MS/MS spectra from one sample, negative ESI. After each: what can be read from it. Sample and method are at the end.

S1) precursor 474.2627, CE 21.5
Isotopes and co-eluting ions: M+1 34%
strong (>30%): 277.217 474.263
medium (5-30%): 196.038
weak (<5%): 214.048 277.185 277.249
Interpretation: Fragments: 277.217 C18H29O2-, 196.038 C5H11NO5P-. lysophosphatidylethanolamine; LPE 18:3; C23H42NO7P; [M-H]-. Retention time: 2.0 min.

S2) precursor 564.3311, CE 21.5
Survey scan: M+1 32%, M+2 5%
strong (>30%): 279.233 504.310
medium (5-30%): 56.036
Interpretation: Level 3: LPC 18:2 | C26H50NO7P | [M+HCOO]-. Retention time: 2.1 min.

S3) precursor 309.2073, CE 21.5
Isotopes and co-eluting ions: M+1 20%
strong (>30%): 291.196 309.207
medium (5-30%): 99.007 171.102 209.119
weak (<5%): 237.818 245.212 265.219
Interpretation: Likely formula C18H30O4 ([M-H]-, ion C18H29O4-). Estimated probability 0.97. Retention time: 2.1 min.

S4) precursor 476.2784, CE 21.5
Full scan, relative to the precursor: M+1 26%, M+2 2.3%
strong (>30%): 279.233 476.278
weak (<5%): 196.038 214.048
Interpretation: Likely formula C23H44NO7P ([M-H]-, ion C23H43NO7P-). Likely class: Glycerophospholipids. Estimated probability 1.00. Retention time: 2.2 min.

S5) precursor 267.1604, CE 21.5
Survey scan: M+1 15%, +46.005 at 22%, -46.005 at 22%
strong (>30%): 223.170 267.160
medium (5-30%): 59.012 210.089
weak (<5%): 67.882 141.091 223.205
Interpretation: The ion is C15H23O4-. Estimated probability 0.99. Retention time: 2.3 min.

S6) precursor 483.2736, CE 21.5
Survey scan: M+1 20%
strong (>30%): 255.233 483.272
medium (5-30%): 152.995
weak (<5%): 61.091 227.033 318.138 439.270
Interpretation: Assigned ions: 255.233 C16H31O2-, 227.033 C6H12O7P-, 152.995 C3H6O5P-. Lipid: LPG 16:0 (C22H45O9P, [M-H]-). Retention time: 2.3 min.

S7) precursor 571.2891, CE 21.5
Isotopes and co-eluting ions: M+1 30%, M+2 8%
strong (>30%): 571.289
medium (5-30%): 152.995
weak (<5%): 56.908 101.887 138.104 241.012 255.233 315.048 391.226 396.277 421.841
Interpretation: Fragments are those of a lysophosphatidylinositol. Mass fits LPI 16:0, C25H49O12P, as [M-H]-. Retention time: 2.4 min.

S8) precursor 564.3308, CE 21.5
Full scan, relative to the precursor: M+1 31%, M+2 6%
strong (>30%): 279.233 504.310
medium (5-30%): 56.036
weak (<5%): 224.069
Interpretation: Fragments are those of a lysophosphatidylcholine. Mass fits LPC 18:2, C26H50NO7P, as [M+HCOO]-. Retention time: 2.4 min.

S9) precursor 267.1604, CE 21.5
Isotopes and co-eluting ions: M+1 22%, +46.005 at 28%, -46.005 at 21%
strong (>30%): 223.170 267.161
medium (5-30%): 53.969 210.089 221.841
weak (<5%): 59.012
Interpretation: The ion is C15H23O4-. Estimated probability 1.00. Retention time: 2.5 min.

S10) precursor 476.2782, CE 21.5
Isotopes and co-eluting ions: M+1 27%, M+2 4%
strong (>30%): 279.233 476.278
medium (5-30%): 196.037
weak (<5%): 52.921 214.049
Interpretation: Likely formula C23H44NO7P ([M-H]-, ion C23H43NO7P-). Likely class: Glycerophospholipids. Estimated probability 1.00. Retention time: 2.5 min.

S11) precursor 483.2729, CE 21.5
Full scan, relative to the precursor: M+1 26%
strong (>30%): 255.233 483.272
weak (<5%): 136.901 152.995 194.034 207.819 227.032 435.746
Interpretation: Fragments are those of a lysophosphatidylglycerol. Mass fits LPG 16:0, C22H45O9P, as [M-H]-. Retention time: 2.7 min.

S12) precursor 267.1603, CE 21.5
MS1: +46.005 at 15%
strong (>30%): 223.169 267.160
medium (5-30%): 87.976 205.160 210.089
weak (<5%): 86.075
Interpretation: The ion is C15H23O4-. Estimated probability 0.97. Retention time: 2.7 min.

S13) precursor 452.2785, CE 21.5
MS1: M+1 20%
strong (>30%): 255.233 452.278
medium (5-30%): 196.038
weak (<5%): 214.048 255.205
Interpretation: Level 3: LPE 16:0 | C21H44NO7P | [M-H]-. Retention time: 2.8 min.

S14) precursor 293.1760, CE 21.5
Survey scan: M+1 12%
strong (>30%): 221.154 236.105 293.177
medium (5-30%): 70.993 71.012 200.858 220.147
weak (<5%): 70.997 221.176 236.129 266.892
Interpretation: Likely formula C17H26O4 ([M-H]-, ion C17H25O4-). Estimated probability 0.98. Retention time: 2.8 min.
Structure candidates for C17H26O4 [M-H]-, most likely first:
  0.36 CC(C)(C)C1=CC(O)(CCC(=O)O)C=C(C(C)(C)C)C1=O
  0.04 CCOC(=O)C1=CC(O)(C(C)(C)C)C(=O)C(C(C)(C)C)=C1
  0.04 (3,5-ditert-butyl-4-hydroxyphenyl) 3-hydroxypropanoate, CC(C)(C)c1cc(OC(=O)CCO)cc(C(C)(C)C)c1O
  0.56 not listed

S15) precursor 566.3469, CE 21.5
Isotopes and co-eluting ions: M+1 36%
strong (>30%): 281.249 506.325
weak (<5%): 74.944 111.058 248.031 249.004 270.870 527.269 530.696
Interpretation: Fragments: 506.325 C25H49NO7P-, 281.249 C18H33O2-. Lipid: LPC 18:1 (C26H52NO7P, [M+HCOO]-). Retention time: 2.9 min.

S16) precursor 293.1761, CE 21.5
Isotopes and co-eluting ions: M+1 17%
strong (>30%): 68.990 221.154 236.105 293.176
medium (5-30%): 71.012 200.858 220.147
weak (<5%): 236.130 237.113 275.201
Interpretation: Likely formula C17H26O4 ([M-H]-, ion C17H25O4-). Estimated probability 0.96. Retention time: 3.0 min.
Structure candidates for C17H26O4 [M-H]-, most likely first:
  0.36 CC(C)(C)C1=CC(O)(CCC(=O)O)C=C(C(C)(C)C)C1=O
  0.04 CCOC(=O)C1=CC(O)(C(C)(C)C)C(=O)C(C(C)(C)C)=C1
  0.04 (3,5-ditert-butyl-4-hydroxyphenyl) 3-hydroxypropanoate, CC(C)(C)c1cc(OC(=O)CCO)cc(C(C)(C)C)c1O
  0.56 not listed

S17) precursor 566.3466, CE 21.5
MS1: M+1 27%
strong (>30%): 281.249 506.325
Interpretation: Lipid: LPC 18:1 (C26H52NO7P, [M+HCOO]-). The chain is known only by its carbons and double bonds. Retention time: 3.1 min.

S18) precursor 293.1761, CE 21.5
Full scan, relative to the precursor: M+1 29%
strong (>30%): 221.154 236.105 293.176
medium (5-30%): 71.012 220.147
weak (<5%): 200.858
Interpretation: Likely formula C17H26O4 ([M-H]-, ion C17H25O4-). Estimated probability 0.99. Retention time: 3.2 min.
Structure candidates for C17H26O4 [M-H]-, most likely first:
  0.37 CC(C)(C)C1=CC(O)(CCC(=O)O)C=C(C(C)(C)C)C1=O
  0.04 CCOC(=O)C1=CC(O)(C(C)(C)C)C(=O)C(C(C)(C)C)=C1
  0.04 (3,5-ditert-butyl-4-hydroxyphenyl) 3-hydroxypropanoate, CC(C)(C)c1cc(OC(=O)CCO)cc(C(C)(C)C)c1O
  0.55 not listed

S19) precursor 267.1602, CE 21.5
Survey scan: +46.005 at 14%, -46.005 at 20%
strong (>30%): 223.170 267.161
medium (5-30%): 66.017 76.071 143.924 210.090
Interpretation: The ion is C15H23O4-. Estimated probability 0.91. Retention time: 3.2 min.

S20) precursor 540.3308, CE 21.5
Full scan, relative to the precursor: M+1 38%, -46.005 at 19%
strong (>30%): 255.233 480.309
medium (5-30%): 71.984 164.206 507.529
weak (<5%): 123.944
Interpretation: Fragments are those of a lysophosphatidylcholine. Mass fits LPC 16:0, C24H50NO7P, as [M+HCOO]-. The spectrum gives chain length, not branching or attachment site. Retention time: 3.4 min.

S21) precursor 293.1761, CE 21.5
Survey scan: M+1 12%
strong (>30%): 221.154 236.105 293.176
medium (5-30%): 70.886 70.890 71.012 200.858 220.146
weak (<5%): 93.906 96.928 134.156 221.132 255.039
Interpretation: Likely formula C17H26O4 ([M-H]-, ion C17H25O4-). Estimated probability 0.98. Retention time: 3.4 min.
Structure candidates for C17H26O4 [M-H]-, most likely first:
  0.36 CC(C)(C)C1=CC(O)(CCC(=O)O)C=C(C(C)(C)C)C1=O
  0.04 CCOC(=O)C1=CC(O)(C(C)(C)C)C(=O)C(C(C)(C)C)=C1
  0.04 (3,5-ditert-butyl-4-hydroxyphenyl) 3-hydroxypropanoate, CC(C)(C)c1cc(OC(=O)CCO)cc(C(C)(C)C)c1O
  0.56 not listed

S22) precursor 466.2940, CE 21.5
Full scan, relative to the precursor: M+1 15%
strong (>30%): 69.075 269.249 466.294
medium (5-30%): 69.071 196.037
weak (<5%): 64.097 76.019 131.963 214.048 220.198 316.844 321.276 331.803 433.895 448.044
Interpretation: Fragments are those of a lysophosphatidylethanolamine. Mass fits LPE 17:0, C22H46NO7P, as [M-H]-. Retention time: 3.4 min.

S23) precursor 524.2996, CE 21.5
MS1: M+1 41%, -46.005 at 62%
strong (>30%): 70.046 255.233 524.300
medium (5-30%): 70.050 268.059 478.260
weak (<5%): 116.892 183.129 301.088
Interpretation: Assigned ions: 268.059 C8H15NO7P-, 255.233 C16H31O2-. The ion is C24H47NO9P-. Likely class: Glycerophospholipids. Estimated probability 0.95. Retention time: 3.4 min.

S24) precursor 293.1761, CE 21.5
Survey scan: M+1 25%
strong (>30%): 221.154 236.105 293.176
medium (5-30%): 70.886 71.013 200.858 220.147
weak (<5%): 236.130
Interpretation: Likely formula C17H26O4 ([M-H]-, ion C17H25O4-). Estimated probability 0.98. Retention time: 3.6 min.
Structure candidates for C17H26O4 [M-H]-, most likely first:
  0.36 CC(C)(C)C1=CC(O)(CCC(=O)O)C=C(C(C)(C)C)C1=O
  0.04 CCOC(=O)C1=CC(O)(C(C)(C)C)C(=O)C(C(C)(C)C)=C1
  0.04 (3,5-ditert-butyl-4-hydroxyphenyl) 3-hydroxypropanoate, CC(C)(C)c1cc(OC(=O)CCO)cc(C(C)(C)C)c1O
  0.56 not listed

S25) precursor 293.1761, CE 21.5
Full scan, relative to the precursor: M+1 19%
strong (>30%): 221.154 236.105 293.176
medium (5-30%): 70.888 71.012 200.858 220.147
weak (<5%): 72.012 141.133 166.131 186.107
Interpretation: Likely formula C17H26O4 ([M-H]-, ion C17H25O4-). Estimated probability 0.97. Retention time: 3.7 min.
Structure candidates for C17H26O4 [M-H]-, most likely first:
  0.36 CC(C)(C)C1=CC(O)(CCC(=O)O)C=C(C(C)(C)C)C1=O
  0.04 CCOC(=O)C1=CC(O)(C(C)(C)C)C(=O)C(C(C)(C)C)=C1
  0.04 (3,5-ditert-butyl-4-hydroxyphenyl) 3-hydroxypropanoate, CC(C)(C)c1cc(OC(=O)CCO)cc(C(C)(C)C)c1O
  0.56 not listed

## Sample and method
Organism or sample type: Solanum lycopersicum
Mass spectrometer: Thermo Q Exactive Plus Orbitrap
Material: roots
Method: C30 reversed phase, negative mode
Strain: Moneymaker
Treatment: hypoxia (48 h waterlogging)
Extract: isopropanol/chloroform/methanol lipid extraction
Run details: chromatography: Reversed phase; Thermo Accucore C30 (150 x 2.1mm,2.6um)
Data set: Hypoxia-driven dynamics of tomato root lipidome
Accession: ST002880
